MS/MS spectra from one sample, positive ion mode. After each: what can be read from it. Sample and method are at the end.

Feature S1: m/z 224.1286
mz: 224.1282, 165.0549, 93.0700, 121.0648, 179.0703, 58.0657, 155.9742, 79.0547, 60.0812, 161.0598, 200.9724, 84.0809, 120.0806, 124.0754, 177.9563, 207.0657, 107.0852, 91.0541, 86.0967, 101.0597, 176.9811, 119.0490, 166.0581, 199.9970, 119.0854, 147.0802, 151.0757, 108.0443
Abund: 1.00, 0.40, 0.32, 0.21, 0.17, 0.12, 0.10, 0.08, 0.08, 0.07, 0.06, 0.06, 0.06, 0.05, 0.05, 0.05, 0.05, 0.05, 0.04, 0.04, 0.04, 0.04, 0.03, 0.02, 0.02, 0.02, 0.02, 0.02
annotation: C12H18NO3+ precursor, C9H9O3+ (C3H9N lost), C7H9+, C8H9O+, C10H11O3+ (C2H7N lost), C3H8N+, -, C6H7+, C3H10N+, C10H9O2+ (C2H9NO lost), -, C5H10N+, C8H10N+, C7H10NO+, -, -, C8H11+, C7H7+, C5H12N+, C5H9O2+, -, C8H7O+, -, -, C9H11+, C10H11O+ (C2H7NO2 lost), C9H11O2+ (C3H7NO lost), C6H6NO+
Result: Composition C12H18NO3+; not identified further. Estimated probability 1.00. RT 1.3 min.

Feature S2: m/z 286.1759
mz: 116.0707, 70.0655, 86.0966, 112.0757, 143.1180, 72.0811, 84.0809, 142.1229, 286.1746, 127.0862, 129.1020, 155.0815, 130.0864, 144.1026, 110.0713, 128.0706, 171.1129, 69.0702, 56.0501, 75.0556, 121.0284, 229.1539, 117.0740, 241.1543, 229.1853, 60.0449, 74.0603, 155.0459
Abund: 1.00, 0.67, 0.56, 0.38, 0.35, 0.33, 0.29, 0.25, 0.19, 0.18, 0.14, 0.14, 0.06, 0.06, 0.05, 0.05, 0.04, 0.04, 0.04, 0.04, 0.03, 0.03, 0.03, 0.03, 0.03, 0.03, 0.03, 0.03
annotation: C5H10NO2+, C4H8N+, C5H12N+, C6H10NO+, C7H15N2O+, C4H10N+, C5H10N+, C8H16NO+, C13H24N3O4+ precursor, C6H11N2O+, C6H13N2O+, C7H11N2O2+, C6H12NO2+, C7H14NO2+, C5H8N3+, C6H10NO2+, -, -, -, -, -, -, -, -, -, -, -, -
Result: C13H24N3O4+; most likely C13H23N3O4 as [M+H]+. No structure assigned. Estimated probability 0.90. RT 1.4 min.
Candidates for C13H23N3O4 [M+H]+, with the chance of each: 0.14 Gly-Pro-Ile, CCC(C)C(NC(=O)C1CCCN1C(=O)CN)C(=O)O; 0.10 Gly-Pro-Leu, CC(C)CC(NC(=O)C1CCCN1C(=O)CN)C(=O)O; 0.76 none of these

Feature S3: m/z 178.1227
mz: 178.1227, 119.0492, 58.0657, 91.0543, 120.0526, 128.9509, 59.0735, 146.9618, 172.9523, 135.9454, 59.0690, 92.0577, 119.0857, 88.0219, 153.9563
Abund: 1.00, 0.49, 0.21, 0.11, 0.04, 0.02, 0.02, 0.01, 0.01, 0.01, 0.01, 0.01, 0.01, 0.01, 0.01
annotation: C11H16NO+ precursor, C8H7O+ (C3H9N lost), C3H8N+, C7H7+ (C4H9NO lost), -, -, -, -, -, -, -, -, -, -, -
Result: Composition C11H16NO+; not identified further. Likely class: Benzene and substituted derivatives. Estimated probability 1.00. RT 1.5 min.
Candidates for C11H16NO [M]+, with the chance of each: 0.34 (3-formylphenyl)methyl-trimethylazanium, C[N+](C)(C)Cc1cccc(C=O)c1; 0.27 (2-formylphenyl)methyl-trimethylazanium, C[N+](C)(C)Cc1ccccc1C=O; 0.16 trimethyl(phenacyl)azanium, C[N+](C)(C)CC(=O)c1ccccc1; 0.04 (4-formylphenyl)methyl-trimethylazanium, C[N+](C)(C)Cc1ccc(C=O)cc1; 0.19 none of these

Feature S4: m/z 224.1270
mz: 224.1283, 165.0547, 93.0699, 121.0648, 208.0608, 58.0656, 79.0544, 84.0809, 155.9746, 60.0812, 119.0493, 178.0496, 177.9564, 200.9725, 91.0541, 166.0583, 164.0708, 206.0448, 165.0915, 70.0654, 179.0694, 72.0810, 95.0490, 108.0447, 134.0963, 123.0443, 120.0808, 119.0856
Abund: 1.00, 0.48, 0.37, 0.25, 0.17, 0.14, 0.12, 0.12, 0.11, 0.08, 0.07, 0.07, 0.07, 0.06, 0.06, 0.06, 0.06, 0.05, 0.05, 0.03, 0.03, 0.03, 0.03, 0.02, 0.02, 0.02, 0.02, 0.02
annotation: C12H18NO3+ precursor, C9H9O3+ (C3H9N lost), C7H9+, C8H9O+, -, C3H8N+, C6H7+, C5H10N+, -, C3H10N+, C8H7O+, -, -, -, C7H7+, -, C9H10NO2+ (C3H8O lost), -, C10H13O2+ (C2H5NO lost), C4H8N+, C10H11O3+ (C2H7N lost), C4H10N+, C6H7O+, C6H6NO+, C9H12N+ (C3H6O3 lost), C7H7O2+, C8H10N+, C9H11+
Result: Composition C12H18NO3+; not identified further. Estimated probability 0.99. RT 1.6 min.

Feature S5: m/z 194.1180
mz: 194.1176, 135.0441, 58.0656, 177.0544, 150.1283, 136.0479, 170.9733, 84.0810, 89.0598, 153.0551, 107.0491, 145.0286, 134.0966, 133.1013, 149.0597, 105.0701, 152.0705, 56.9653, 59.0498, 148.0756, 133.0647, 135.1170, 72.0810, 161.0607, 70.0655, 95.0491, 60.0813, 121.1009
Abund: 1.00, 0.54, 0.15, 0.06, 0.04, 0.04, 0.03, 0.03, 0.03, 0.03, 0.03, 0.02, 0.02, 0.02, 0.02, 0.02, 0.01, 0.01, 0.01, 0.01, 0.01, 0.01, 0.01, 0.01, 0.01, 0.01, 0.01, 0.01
annotation: C11H16NO2+ precursor, C8H7O2+ (C3H9N lost), C3H8N+, -, C10H16N+ (CO2 lost), -, -, C5H10N+, -, -, C7H7O+ (C4H9NO lost), -, C9H12N+ (C2H4O2 lost), -, -, -, -, -, -, -, -, -, -, -, -, -, -, -
Result: Composition C11H16NO2+; not identified further. Estimated probability 1.00. RT 1.7 min.
Candidates for C11H16NO2 [M]+, with the chance of each: 0.15 (4-carboxyphenyl)methyl-trimethylazanium, C[N+](C)(C)Cc1ccc(C(=O)O)cc1; 0.85 none of these

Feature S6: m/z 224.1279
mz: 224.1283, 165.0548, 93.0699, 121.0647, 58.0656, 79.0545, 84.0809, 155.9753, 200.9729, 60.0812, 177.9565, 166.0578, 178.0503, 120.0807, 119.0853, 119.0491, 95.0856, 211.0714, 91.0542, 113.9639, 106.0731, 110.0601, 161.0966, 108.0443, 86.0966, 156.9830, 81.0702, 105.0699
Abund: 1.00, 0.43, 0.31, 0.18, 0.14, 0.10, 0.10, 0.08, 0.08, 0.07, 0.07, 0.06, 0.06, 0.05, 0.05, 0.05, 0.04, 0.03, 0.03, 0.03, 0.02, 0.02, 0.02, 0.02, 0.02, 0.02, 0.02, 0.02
annotation: C12H18NO3+ precursor, C9H9O3+ (C3H9N lost), C7H9+, C8H9O+, C3H8N+, C6H7+, C5H10N+, -, -, C3H10N+, -, -, -, C8H10N+, C9H11+, C8H7O+, C7H11+, -, C7H7+, -, -, C6H8NO+, C11H13O+ (CH5NO2 lost), C6H6NO+, C5H12N+, -, C6H9+, C8H9+
Result: Composition C12H18NO3+; not identified further. Estimated probability 1.00. RT 1.8 min.

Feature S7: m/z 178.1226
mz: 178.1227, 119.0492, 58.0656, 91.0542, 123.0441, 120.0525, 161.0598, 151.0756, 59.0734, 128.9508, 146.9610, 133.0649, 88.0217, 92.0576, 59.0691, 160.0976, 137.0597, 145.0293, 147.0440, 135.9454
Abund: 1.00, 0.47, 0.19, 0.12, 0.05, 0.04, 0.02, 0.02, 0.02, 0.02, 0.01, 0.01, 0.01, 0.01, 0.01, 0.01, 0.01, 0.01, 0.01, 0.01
annotation: C11H16NO+ precursor, C8H7O+ (C3H9N lost), C3H8N+, C7H7+ (C4H9NO lost), -, -, -, -, -, -, -, -, -, -, -, -, -, -, -, -
Result: Composition C11H16NO+; not identified further. Likely class: Benzene and substituted derivatives. Estimated probability 1.00. RT 1.9 min.
Candidates for C11H16NO [M]+, with the chance of each: 0.34 (3-formylphenyl)methyl-trimethylazanium, C[N+](C)(C)Cc1cccc(C=O)c1; 0.27 (2-formylphenyl)methyl-trimethylazanium, C[N+](C)(C)Cc1ccccc1C=O; 0.16 trimethyl(phenacyl)azanium, C[N+](C)(C)CC(=O)c1ccccc1; 0.04 (4-formylphenyl)methyl-trimethylazanium, C[N+](C)(C)Cc1ccc(C=O)cc1; 0.19 none of these

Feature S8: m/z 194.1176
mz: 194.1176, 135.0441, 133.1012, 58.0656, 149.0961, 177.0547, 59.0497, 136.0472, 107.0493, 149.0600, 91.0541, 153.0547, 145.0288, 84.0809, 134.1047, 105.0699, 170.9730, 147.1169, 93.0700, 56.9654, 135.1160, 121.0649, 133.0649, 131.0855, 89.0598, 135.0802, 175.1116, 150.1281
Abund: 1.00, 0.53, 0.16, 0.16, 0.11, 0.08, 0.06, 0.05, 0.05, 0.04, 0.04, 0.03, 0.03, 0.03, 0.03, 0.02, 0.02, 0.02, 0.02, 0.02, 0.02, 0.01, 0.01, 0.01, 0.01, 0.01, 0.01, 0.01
annotation: C11H16NO2+ precursor, C8H7O2+ (C3H9N lost), -, C3H8N+, C10H13O+ (CH3NO lost), -, C3H7O+, -, C7H7O+ (C4H9NO lost), C9H9O2+ (C2H7N lost), C7H7+, -, -, C5H10N+, -, C8H9+ (C3H7NO2 lost), -, -, -, -, -, -, -, -, -, -, -, -
Result: Composition C11H16NO2+; not identified further. Estimated probability 1.00. RT 1.9 min.

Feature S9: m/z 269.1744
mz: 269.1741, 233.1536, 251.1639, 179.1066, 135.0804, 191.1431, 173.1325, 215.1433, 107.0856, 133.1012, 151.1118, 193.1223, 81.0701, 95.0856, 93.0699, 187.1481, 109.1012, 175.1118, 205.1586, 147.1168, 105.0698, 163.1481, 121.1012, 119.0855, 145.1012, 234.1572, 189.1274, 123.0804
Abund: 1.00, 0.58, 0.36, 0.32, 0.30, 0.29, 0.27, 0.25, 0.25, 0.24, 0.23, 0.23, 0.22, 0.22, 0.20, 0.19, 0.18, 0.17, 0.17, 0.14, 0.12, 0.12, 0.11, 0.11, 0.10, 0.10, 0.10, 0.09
annotation: C15H25O4+ precursor, C15H21O2+ (2 H2O lost), C15H23O3+ (H2O lost), C11H15O2+ (C4H10O2 lost), C9H11O+, C13H19O+ (C2H6O3 lost), C13H17+ (C2H8O4 lost), C15H19O+ (3 H2O lost), C8H11+, -, C10H15O+, C12H17O2+ (C3H8O2 lost), C6H9+, C7H11+, C7H9+, C14H19+ (CH6O4 lost), C8H13+, C12H15O+ (C3H10O3 lost), C14H21O+ (CH2O2 + H2O lost), C11H15+, C8H9+, C12H19+, -, C9H11+, C11H13+, -, C13H17O+ (C2H8O3 lost), C8H11O+
Result: C15H25O4+; most likely C15H24O4 as [M+H]+. No structure assigned. Estimated probability 0.89. RT 1.9 min.
Candidates for C15H24O4 [M+H]+, with the chance of each: 0.10 Deoxydihydro-artemisinin, CC1CCC2C(C)C(O)OC3OC4(C)CCC1C32O4; 0.03 CC1CCC2C(C)COC3OC4(C)CCC1C32OO4; 0.87 none of these

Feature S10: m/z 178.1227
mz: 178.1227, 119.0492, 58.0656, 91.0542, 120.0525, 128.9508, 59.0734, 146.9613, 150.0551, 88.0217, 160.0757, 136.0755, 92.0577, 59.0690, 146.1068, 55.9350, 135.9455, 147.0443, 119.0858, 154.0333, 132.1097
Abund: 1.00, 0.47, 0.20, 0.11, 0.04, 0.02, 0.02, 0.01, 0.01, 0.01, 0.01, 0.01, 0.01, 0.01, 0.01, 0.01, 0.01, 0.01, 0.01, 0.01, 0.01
annotation: C11H16NO+ precursor, C8H7O+ (C3H9N lost), C3H8N+, C7H7+ (C4H9NO lost), -, -, -, -, -, -, -, -, -, -, -, -, -, -, -, -, -
Result: Composition C11H16NO+; not identified further. Likely class: Benzene and substituted derivatives. Estimated probability 1.00. RT 2.0 min.
Candidates for C11H16NO [M]+, with the chance of each: 0.34 (3-formylphenyl)methyl-trimethylazanium, C[N+](C)(C)Cc1cccc(C=O)c1; 0.27 (2-formylphenyl)methyl-trimethylazanium, C[N+](C)(C)Cc1ccccc1C=O; 0.16 trimethyl(phenacyl)azanium, C[N+](C)(C)CC(=O)c1ccccc1; 0.04 (4-formylphenyl)methyl-trimethylazanium, C[N+](C)(C)Cc1ccc(C=O)cc1; 0.19 none of these

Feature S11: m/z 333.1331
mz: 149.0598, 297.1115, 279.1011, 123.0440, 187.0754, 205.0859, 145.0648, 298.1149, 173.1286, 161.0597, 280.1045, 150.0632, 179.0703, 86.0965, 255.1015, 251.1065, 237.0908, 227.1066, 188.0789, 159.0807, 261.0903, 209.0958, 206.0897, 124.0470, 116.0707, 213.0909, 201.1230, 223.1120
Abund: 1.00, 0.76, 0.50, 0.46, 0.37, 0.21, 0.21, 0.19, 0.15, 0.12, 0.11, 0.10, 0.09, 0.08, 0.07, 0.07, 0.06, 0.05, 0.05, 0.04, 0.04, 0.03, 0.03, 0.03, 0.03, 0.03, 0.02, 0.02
annotation: C9H9O2+, C18H17O4+ (2 H2O lost), C18H15O3+ (3 H2O lost), C7H7O2+, C12H11O2+, C12H13O3+, C10H9O+, -, -, C10H9O2+, -, -, C10H11O3+, -, C16H15O3+ (C2H6O3 lost), C17H15O2+ (CH6O4 lost), C16H13O2+ (C2H8O4 lost), C15H15O2+, -, -, -, -, -, -, -, -, -, -
Result: Composition C18H21O6+; not identified further. Estimated probability 1.00. RT 2.2 min.

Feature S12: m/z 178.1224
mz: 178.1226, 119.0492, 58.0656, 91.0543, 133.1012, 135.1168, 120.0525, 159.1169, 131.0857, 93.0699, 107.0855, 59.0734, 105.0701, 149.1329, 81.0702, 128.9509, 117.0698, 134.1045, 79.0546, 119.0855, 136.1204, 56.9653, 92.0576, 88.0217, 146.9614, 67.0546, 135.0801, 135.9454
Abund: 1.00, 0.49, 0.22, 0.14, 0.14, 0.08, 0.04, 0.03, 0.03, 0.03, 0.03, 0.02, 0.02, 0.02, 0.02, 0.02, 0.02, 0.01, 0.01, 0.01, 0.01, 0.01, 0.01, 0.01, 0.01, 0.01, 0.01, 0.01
annotation: C11H16NO+ precursor, C8H7O+ (C3H9N lost), C3H8N+, C7H7+ (C4H9NO lost), -, C10H15+ (HNCO lost), -, -, C10H11+ (CH5NO lost), C7H9+ (C4H7NO lost), C8H11+ (C3H5NO lost), -, C8H9+ (C3H7NO lost), -, -, -, -, -, -, -, -, -, -, -, -, -, -, -
Result: Composition C11H16NO+; not identified further. Estimated probability 1.00. RT 2.2 min.
Candidates for C11H16NO [M]+, with the chance of each: 0.16 (2-formylphenyl)methyl-trimethylazanium, C[N+](C)(C)Cc1ccccc1C=O; 0.09 trimethyl(phenacyl)azanium, C[N+](C)(C)CC(=O)c1ccccc1; 0.06 (3-formylphenyl)methyl-trimethylazanium, C[N+](C)(C)Cc1cccc(C=O)c1; 0.69 none of these

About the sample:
Organism or sample type: Mus musculus
Acquired on: Q Exactive
Preparation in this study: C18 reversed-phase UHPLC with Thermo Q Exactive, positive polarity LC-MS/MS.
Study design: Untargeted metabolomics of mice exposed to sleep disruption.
Treatment: sleep disruption (group not specified)
Method: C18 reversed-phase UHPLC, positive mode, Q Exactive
Strain: C57BL/6N
Title: ONR MouseStudy
MassIVE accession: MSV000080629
